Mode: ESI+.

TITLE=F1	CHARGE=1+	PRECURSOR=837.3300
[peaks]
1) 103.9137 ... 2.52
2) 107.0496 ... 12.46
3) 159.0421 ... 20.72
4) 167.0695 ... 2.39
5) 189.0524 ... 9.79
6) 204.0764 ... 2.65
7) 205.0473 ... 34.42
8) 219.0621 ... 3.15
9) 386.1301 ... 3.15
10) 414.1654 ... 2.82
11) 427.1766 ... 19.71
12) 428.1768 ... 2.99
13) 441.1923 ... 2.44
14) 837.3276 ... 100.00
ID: No annotation. Eluted at 12.6 min.

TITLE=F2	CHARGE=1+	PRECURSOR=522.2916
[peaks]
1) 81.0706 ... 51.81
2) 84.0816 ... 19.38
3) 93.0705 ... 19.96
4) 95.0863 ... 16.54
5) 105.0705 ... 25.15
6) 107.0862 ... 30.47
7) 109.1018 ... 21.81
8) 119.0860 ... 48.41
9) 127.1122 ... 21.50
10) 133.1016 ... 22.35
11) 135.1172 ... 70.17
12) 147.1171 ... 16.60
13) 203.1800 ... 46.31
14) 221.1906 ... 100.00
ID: Ion formula C24H44NO11+; adduct and structure open. Eluted at 12.4 min.
Assigned peaks: 221.1906 C15H25O+; 203.1800 C15H23+; 147.1171 C11H15+; 135.1172 C10H15+; 133.1016 C10H13+; 127.1122 C8H15O+; 119.0860 C9H11+; 109.1018 C8H13+; 107.0862 C8H11+; 105.0705 C8H9+; 95.0863 C7H11+; 93.0705 C7H9+; 81.0706 C6H9+

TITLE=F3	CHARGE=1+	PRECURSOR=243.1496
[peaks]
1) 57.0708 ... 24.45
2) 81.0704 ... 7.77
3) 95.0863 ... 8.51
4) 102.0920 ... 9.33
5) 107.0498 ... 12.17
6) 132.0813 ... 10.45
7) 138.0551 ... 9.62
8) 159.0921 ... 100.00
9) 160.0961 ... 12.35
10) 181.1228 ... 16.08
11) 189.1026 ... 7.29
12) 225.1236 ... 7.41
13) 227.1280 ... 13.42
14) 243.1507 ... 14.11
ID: Ion formula C15H19N2O+; adduct and structure open. Eluted at 12.3 min.
Assigned peaks: 243.1507 precursor; 189.1026 C11H13N2O+; 159.0921 C10H11N2+; 132.0813 C9H10N+; 107.0498 C7H7O+; 102.0920 C5H12NO+; 95.0863 C7H11+; 81.0704 C6H9+; 57.0708 C4H9+

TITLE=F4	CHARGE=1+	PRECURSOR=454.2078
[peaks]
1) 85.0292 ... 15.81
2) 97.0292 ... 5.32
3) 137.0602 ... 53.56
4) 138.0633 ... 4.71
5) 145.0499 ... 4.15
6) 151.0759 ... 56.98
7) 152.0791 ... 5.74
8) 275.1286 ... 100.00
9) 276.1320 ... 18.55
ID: Likely formula C22H28O9 ([M+NH4]+, ion C22H32NO9+). Class: Stilbenes. Eluted at 12.3 min.
Assigned peaks: 275.1286 C16H19O4+; 151.0759 C9H11O2+; 145.0499 C6H9O4+; 137.0602 C8H9O2+; 97.0292 C5H5O2+; 85.0292 C4H5O2+
Candidates for C22H28O9 [M+NH4]+, with the chance of each: 0.09 COc1cc(O)cc(CCc2cc(OC)cc(OC3OC(CO)C(O)C(O)C3O)c2)c1; 0.04 COc1cc(CCc2cccc(O)c2OC)cc(OC2OC(CO)C(O)C(O)C2O)c1 (in silico); 0.87 not listed

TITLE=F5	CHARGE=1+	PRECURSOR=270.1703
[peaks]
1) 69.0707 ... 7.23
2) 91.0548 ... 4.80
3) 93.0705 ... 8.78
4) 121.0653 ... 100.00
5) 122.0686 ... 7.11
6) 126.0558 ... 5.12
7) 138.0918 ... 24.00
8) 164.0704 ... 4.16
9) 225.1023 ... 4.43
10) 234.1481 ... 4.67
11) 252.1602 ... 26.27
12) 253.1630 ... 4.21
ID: Likely formula C14H23NO4 ([M+H]+, ion C14H24NO4+). Eluted at 12.6 min.
Assigned peaks: 252.1602 C14H22NO3+; 138.0918 C8H12NO+; 126.0558 C6H8NO2+; 121.0653 C8H9O+; 93.0705 C7H9+; 91.0548 C7H7+; 69.0707 C5H9+

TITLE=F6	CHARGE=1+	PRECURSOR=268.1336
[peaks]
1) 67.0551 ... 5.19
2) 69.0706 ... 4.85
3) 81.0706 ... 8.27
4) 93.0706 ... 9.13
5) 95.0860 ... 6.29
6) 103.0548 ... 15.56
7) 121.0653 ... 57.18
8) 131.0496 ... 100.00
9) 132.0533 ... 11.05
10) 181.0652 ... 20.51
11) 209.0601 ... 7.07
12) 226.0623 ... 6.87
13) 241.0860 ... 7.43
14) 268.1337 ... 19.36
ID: Ion formula C17H18NO2+; adduct and structure open. Class: Cinnamic acids and derivatives. Eluted at 12.1 min.
Assigned peaks: 268.1337 precursor; 209.0601 C14H9O2+; 181.0652 C13H9O+; 131.0496 C9H7O+; 121.0653 C8H9O+; 103.0548 C8H7+; 95.0860 C7H11+; 93.0706 C7H9+; 81.0706 C6H9+; 69.0706 C5H9+; 67.0551 C5H7+

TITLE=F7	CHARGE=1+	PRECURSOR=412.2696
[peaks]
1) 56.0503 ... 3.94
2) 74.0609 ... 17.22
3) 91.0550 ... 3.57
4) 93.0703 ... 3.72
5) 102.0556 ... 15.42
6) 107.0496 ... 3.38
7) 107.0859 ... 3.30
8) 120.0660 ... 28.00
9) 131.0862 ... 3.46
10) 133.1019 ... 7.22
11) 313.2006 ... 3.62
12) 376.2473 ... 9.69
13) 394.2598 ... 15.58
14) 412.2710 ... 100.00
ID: Ion formula C22H38NO6+; adduct and structure open. Eluted at 12.4 min.
Assigned peaks: 412.2710 precursor; 394.2598 C22H36NO5+; 133.1019 C10H13+; 131.0862 C10H11+; 120.0660 C4H10NO3+; 107.0859 C8H11+; 107.0496 C7H7O+; 102.0556 C4H8NO2+; 93.0703 C7H9+; 91.0550 C7H7+; 74.0609 C3H8NO+; 56.0503 C3H6N+

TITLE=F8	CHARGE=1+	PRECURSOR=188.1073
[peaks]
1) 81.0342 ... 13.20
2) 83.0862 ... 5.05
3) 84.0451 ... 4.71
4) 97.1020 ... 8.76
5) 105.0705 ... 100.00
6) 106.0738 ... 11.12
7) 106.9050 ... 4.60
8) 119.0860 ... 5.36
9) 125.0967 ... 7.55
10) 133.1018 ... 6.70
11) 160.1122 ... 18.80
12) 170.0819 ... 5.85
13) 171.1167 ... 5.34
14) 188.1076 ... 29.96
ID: Ion formula C12H14NO+; adduct and structure open. Eluted at 12.3 min.
Assigned peaks: 188.1076 precursor; 160.1122 C11H14N+; 133.1018 C10H13+; 119.0860 C9H11+; 105.0705 C8H9+; 84.0451 C4H6NO+; 83.0862 C6H11+; 81.0342 C5H5O+

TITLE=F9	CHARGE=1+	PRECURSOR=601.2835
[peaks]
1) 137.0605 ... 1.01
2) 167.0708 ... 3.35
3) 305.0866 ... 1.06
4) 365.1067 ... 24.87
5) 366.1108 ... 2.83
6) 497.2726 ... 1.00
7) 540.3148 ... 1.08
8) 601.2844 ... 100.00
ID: Likely formula C27H46O13 ([M+Na]+, ion C27H46NaO13+). Eluted at 12.2 min.
Assigned peaks: 601.2844 precursor; 365.1067 C12H22NaO11+; 305.0866 C10H18NaO9+; 167.0708 C9H11O3+; 137.0605 C8H9O2+

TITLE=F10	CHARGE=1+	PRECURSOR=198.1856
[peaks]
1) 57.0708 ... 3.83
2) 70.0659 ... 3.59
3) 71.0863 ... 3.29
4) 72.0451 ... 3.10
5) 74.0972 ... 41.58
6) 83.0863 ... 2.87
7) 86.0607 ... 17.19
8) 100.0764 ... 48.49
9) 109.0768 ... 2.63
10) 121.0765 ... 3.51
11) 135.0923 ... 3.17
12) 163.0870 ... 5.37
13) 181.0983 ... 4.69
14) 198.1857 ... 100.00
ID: Ion formula C12H24NO+; adduct and structure open. Eluted at 12.1 min.
Assigned peaks: 198.1857 precursor; 100.0764 C5H10NO+; 86.0607 C4H8NO+; 83.0863 C6H11+; 74.0972 C4H12N+; 72.0451 C3H6NO+; 71.0863 C5H11+; 70.0659 C4H8N+; 57.0708 C4H9+

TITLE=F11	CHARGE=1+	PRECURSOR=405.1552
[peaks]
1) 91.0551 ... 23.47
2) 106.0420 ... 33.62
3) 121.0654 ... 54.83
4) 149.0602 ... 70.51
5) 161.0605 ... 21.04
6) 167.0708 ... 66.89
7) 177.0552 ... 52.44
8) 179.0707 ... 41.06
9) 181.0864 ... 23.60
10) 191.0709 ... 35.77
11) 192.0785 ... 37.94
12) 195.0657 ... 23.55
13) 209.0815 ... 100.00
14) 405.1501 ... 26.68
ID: Likely formula C21H24O8 ([M+H]+, ion C21H25O8+). Eluted at 12.3 min.
Assigned peaks: 209.0815 C11H13O4+; 195.0657 C10H11O4+; 192.0785 C11H12O3+•; 191.0709 C11H11O3+; 181.0864 C10H13O3+; 179.0707 C10H11O3+; 177.0552 C10H9O3+; 167.0708 C9H11O3+; 161.0605 C10H9O2+; 149.0602 C9H9O2+; 121.0654 C8H9O+; 106.0420 C7H6O+•; 91.0551 C7H7+
Candidates for C21H24O8 [M+H]+, with the chance of each: 0.14 Nitidanin, COc1cc(C2Oc3cc(C=CCO)cc(OC)c3OC2CO)cc(OC)c1O; 0.86 not listed

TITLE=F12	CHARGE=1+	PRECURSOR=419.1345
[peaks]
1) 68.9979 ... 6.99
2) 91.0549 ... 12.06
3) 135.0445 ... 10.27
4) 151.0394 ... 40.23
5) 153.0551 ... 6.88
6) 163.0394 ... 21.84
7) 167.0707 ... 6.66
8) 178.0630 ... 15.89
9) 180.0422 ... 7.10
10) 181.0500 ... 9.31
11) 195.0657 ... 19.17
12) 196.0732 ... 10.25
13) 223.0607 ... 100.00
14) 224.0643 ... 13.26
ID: Ion formula C21H23O9+; adduct and structure open. Eluted at 12.4 min.
Assigned peaks: 223.0607 C11H11O5+; 196.0732 C10H12O4+•; 195.0657 C10H11O4+; 181.0500 C9H9O4+; 178.0630 C10H10O3+•; 167.0707 C9H11O3+; 163.0394 C9H7O3+; 153.0551 C8H9O3+; 151.0394 C8H7O3+; 135.0445 C8H7O2+; 91.0549 C7H7+; 68.9979 C3HO2+

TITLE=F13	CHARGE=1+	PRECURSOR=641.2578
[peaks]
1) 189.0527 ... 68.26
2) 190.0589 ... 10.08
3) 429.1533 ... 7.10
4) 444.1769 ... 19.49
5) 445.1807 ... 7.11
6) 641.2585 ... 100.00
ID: Likely formula C32H42O12 ([M+Na]+, ion C32H42NaO12+). Class: Dibenzylbutane lignans. Eluted at 12.3 min.
Assigned peaks: 641.2585 precursor; 444.1769 C22H29NaO8+•; 429.1533 C21H26NaO8+; 189.0527 C9H10NaO3+
Candidates for C32H42O12 [M+Na]+, with the chance of each: 0.19 COc1cc(C(O)C(CO)Oc2c(OC)cc(CC(CO)C(CO)Cc3cc(OC)c(O)c(OC)c3)cc2OC)ccc1O (in silico); 0.81 not listed

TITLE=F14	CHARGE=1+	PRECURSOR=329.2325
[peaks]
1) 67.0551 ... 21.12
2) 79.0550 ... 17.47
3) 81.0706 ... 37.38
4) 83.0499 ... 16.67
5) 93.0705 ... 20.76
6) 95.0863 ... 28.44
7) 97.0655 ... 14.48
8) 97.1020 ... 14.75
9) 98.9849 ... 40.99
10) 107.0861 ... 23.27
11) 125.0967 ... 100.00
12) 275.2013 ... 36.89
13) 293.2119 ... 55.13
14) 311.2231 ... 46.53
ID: Ion formula C18H33O5+; adduct and structure open. Eluted at 12.4 min.
Assigned peaks: 311.2231 C18H31O4+; 293.2119 C18H29O3+; 275.2013 C18H27O2+; 125.0967 C8H13O+; 107.0861 C8H11+; 97.1020 C7H13+; 97.0655 C6H9O+; 95.0863 C7H11+; 93.0705 C7H9+; 83.0499 C5H7O+; 81.0706 C6H9+; 79.0550 C6H7+; 67.0551 C5H7+

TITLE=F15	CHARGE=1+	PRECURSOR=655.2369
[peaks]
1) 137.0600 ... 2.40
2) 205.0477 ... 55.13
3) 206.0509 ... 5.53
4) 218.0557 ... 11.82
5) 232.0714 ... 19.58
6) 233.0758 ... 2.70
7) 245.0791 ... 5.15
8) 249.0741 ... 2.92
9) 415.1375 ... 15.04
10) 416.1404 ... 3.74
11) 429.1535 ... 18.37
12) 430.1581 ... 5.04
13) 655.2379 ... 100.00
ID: Likely formula C32H40O13 ([M+Na]+, ion C32H40NaO13+). Eluted at 12.3 min.
Assigned peaks: 655.2379 precursor; 429.1535 C21H26NaO8+; 415.1375 C20H24NaO8+; 249.0741 C11H14NaO5+; 245.0791 C12H14NaO4+; 232.0714 C11H13NaO4+•; 218.0557 C10H11NaO4+•; 205.0477 C9H10NaO4+; 137.0600 C8H9O2+
Candidates for C32H40O13 [M+Na]+, with the chance of each: 0.08 COc1cc(C(O)C(CO)Oc2c(OC)cc(C(O)C(CO)Oc3c(OC)cc(C=CCO)cc3OC)cc2OC)ccc1O (in silico); 0.03 COc1cc(C(O)C(CO)Oc2c(OC)cc(C=CCO)cc2OC)ccc1OC(CO)C(O)c1cc(OC)c(O)c(OC)c1 (in silico); 0.89 not listed

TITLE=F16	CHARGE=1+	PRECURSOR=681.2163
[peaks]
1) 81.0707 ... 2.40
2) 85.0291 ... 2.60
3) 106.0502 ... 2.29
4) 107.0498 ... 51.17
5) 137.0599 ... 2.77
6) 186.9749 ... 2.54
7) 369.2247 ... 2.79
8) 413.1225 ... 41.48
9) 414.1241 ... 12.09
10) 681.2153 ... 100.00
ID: Likely formula C33H38O14 ([M+Na]+, ion C33H38NaO14+). Eluted at 12.5 min.
Assigned peaks: 681.2153 precursor; 413.1225 C20H22NaO8+; 137.0599 C8H9O2+; 107.0498 C7H7O+; 85.0291 C4H5O2+; 81.0707 C6H9+

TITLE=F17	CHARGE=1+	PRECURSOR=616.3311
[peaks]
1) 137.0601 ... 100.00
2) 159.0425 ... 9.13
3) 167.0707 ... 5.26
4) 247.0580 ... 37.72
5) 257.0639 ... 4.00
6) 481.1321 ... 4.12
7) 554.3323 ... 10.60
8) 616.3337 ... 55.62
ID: No confident match or formula. Eluted at 12.2 min.

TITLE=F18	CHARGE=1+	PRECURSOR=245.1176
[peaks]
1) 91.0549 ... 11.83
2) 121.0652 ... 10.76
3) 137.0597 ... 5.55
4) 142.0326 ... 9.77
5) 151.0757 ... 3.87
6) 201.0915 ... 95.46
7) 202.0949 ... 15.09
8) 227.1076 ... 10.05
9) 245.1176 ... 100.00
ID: Ion formula C15H17O3+; adduct and structure open. Eluted at 12.6 min.
Assigned peaks: 245.1176 precursor; 227.1076 C15H15O2+; 201.0915 C13H13O2+; 151.0757 C9H11O2+; 137.0597 C8H9O2+; 121.0652 C8H9O+; 91.0549 C7H7+

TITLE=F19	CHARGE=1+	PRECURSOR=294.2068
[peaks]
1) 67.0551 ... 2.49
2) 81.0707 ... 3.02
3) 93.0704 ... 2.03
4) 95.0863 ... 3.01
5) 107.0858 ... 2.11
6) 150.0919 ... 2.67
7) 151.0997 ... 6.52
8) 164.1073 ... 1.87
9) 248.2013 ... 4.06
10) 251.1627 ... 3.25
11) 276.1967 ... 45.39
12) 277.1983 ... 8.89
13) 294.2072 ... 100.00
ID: Likely formula C17H27NO3 ([M+H]+, ion C17H28NO3+). Eluted at 12.4 min.
Assigned peaks: 294.2072 precursor; 276.1967 C17H26NO2+; 248.2013 C16H26NO+; 164.1073 C10H14NO+; 151.0997 C9H13NO+•; 150.0919 C9H12NO+; 107.0858 C8H11+; 95.0863 C7H11+; 93.0704 C7H9+; 81.0707 C6H9+; 67.0551 C5H7+

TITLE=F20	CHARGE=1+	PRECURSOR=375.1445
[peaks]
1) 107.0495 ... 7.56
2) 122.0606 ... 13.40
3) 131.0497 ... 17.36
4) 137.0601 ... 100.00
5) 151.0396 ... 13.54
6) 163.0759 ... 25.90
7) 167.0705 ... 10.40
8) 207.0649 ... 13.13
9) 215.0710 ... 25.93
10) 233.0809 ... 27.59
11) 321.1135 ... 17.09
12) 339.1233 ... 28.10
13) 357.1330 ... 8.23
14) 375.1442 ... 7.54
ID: Likely formula C20H22O7 ([M+H]+, ion C20H23O7+). Eluted at 12.2 min.
Assigned peaks: 375.1442 precursor; 321.1135 C20H17O4+; 215.0710 C13H11O3+; 167.0705 C9H11O3+; 163.0759 C10H11O2+; 151.0396 C8H7O3+; 137.0601 C8H9O2+; 131.0497 C9H7O+; 107.0495 C7H7O+

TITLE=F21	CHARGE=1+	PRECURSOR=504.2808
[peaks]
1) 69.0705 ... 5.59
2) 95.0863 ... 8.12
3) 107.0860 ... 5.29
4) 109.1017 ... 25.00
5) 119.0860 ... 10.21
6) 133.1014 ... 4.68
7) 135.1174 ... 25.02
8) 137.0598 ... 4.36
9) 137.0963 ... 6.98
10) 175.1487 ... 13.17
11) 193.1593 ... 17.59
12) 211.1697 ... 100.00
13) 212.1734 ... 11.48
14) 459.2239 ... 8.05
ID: Likely formula C24H38O10 ([M+NH4]+, ion C24H42NO10+). Class: Fatty Acyls. Eluted at 12.2 min.
Assigned peaks: 459.2239 C22H35O10+; 211.1697 C13H23O2+; 193.1593 C13H21O+; 175.1487 C13H19+; 137.0963 C9H13O+; 137.0598 C8H9O2+; 135.1174 C10H15+; 133.1014 C10H13+; 119.0860 C9H11+; 109.1017 C8H13+; 107.0860 C8H11+; 95.0863 C7H11+; 69.0705 C5H9+

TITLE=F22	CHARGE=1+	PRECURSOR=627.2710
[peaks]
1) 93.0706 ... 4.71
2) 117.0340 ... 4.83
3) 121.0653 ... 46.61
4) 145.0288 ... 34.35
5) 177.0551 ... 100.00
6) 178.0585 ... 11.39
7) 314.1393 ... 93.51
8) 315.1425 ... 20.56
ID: Ion formula C36H39N2O8+; adduct and structure open. Class: Phenols. Eluted at 12.5 min.
Assigned peaks: 314.1393 C18H20NO4+; 177.0551 C10H9O3+; 145.0288 C9H5O2+; 121.0653 C8H9O+; 117.0340 C8H5O+; 93.0706 C7H9+

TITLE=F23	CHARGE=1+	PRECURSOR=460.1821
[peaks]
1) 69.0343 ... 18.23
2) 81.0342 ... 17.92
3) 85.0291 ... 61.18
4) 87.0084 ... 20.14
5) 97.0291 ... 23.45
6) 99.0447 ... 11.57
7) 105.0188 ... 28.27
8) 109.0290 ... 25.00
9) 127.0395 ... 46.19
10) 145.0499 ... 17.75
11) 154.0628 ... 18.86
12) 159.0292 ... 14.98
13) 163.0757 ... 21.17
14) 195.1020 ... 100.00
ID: Likely formula C20H26O11 ([M+NH4]+, ion C20H30NO11+). Eluted at 12.5 min.
Assigned peaks: 195.1020 C11H15O3+; 163.0757 C10H11O2+; 159.0292 C6H7O5+; 154.0628 C8H10O3+•; 145.0499 C6H9O4+; 127.0395 C6H7O3+; 109.0290 C6H5O2+; 105.0188 C3H5O4+; 99.0447 C5H7O2+; 97.0291 C5H5O2+; 87.0084 C3H3O3+; 85.0291 C4H5O2+; 81.0342 C5H5O+; 69.0343 C4H5O+
Candidates for C20H26O11 [M+NH4]+, with the chance of each: 0.11 C=CCc1cc(OC)c(OC2OC(COC(=O)CC(=O)O)C(O)C(O)C2O)c(OC)c1 (in silico); 0.89 not listed

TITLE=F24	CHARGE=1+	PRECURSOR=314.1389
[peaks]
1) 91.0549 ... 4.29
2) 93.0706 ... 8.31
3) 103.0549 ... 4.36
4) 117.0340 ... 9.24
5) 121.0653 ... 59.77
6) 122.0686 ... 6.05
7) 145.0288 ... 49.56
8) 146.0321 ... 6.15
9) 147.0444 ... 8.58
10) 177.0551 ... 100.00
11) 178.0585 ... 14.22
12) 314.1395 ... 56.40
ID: Neutral formula C18H19NO4 ([M+H]+); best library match feruloyltyramine, SMILES COc1cc(C=CC(=O)NCCc2ccc(O)cc2)ccc1O. Compound class: Phenols. Eluted at 12.5 min.
Assigned peaks: 314.1395 precursor; 177.0551 C10H9O3+ feruloyl acylium; 145.0288 C9H5O2+; 121.0653 C8H9O+; 117.0340 C8H5O+; 103.0549 C8H7+; 93.0706 C7H9+; 91.0549 C7H7+ benzyl/tropylium

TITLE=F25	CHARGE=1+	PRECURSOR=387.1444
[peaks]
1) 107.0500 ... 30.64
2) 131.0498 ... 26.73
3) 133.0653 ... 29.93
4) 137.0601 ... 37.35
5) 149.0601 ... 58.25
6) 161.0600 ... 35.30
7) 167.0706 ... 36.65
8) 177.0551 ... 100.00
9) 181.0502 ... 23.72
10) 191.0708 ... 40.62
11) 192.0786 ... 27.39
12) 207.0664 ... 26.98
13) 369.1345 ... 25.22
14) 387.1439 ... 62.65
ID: Formula only (level 4): C21H22O7, [M+H]+. Eluted at 12.3 min.
Assigned peaks: 387.1439 precursor; 369.1345 C21H21O6+; 207.0664 C11H11O4+; 192.0786 C11H12O3+•; 191.0708 C11H11O3+; 181.0502 C9H9O4+; 177.0551 C10H9O3+; 167.0706 C9H11O3+; 161.0600 C10H9O2+; 149.0601 C9H9O2+; 137.0601 C8H9O2+; 133.0653 C9H9O+; 131.0498 C9H7O+; 107.0500 C7H7O+

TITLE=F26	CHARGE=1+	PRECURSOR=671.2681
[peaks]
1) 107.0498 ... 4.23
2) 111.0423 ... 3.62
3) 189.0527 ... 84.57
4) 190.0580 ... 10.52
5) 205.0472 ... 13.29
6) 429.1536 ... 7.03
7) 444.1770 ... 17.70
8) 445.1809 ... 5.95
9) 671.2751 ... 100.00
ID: Unassigned. Eluted at 12.3 min.

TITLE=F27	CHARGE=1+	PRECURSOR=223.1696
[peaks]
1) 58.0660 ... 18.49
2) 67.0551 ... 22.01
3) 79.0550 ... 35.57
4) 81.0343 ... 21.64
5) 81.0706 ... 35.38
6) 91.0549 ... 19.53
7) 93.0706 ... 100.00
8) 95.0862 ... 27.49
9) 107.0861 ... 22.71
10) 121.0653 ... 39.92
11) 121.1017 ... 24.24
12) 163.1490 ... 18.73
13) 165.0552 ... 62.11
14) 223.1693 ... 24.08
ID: Ion formula C14H23O2+; adduct and structure open. Eluted at 12.2 min.
Assigned peaks: 223.1693 precursor; 163.1490 C12H19+; 121.1017 C9H13+; 121.0653 C8H9O+; 107.0861 C8H11+; 95.0862 C7H11+; 93.0706 C7H9+; 91.0549 C7H7+; 81.0706 C6H9+; 81.0343 C5H5O+; 79.0550 C6H7+; 67.0551 C5H7+

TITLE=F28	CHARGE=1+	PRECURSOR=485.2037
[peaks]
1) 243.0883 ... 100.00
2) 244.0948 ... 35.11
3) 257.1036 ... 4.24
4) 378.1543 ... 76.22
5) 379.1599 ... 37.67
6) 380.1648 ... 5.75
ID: Unknown. Eluted at 12.2 min.

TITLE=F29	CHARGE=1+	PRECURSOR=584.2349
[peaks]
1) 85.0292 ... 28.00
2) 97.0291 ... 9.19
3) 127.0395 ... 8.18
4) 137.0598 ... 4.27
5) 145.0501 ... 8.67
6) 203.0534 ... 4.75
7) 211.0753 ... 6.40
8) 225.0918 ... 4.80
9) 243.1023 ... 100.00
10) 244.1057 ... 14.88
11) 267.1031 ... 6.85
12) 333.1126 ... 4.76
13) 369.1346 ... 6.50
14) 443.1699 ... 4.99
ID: Likely formula C27H34O13 ([M+NH4]+, ion C27H38NO13+). Eluted at 12.2 min.
Assigned peaks: 267.1031 C17H15O3+; 243.1023 C15H15O3+; 225.0918 C15H13O2+; 145.0501 C6H9O4+; 137.0598 C8H9O2+; 127.0395 C6H7O3+; 97.0291 C5H5O2+; 85.0292 C4H5O2+

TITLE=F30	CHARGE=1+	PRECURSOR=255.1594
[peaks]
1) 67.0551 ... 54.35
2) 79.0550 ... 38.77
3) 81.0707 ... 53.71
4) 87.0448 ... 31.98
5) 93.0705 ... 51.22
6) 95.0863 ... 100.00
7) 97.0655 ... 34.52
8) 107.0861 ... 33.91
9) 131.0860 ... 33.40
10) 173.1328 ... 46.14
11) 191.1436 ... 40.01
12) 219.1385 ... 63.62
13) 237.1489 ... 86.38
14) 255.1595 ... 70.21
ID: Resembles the [M+H-H2O]+ spectrum of FA 18:2;O3 (m/z 311.2217); the precursor differs by -C4H8. That gives C14H23O4+. The link is tentative. Eluted at 12.3 min.
Assigned peaks: 255.1595 precursor; 237.1489 C14H21O3+; 219.1385 C14H19O2+; 173.1328 C13H17+; 131.0860 C10H11+; 107.0861 C8H11+; 97.0655 C6H9O+; 95.0863 C7H11+; 93.0705 C7H9+; 81.0707 C6H9+; 79.0550 C6H7+; 67.0551 C5H7+

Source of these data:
Source: Cyrtopodium glutiniferum
Instrument: Q Exactive Plus
Preparation in this study: Orchid extracts analysed on a Q Exactive Plus mass spectrometer.
Dataset: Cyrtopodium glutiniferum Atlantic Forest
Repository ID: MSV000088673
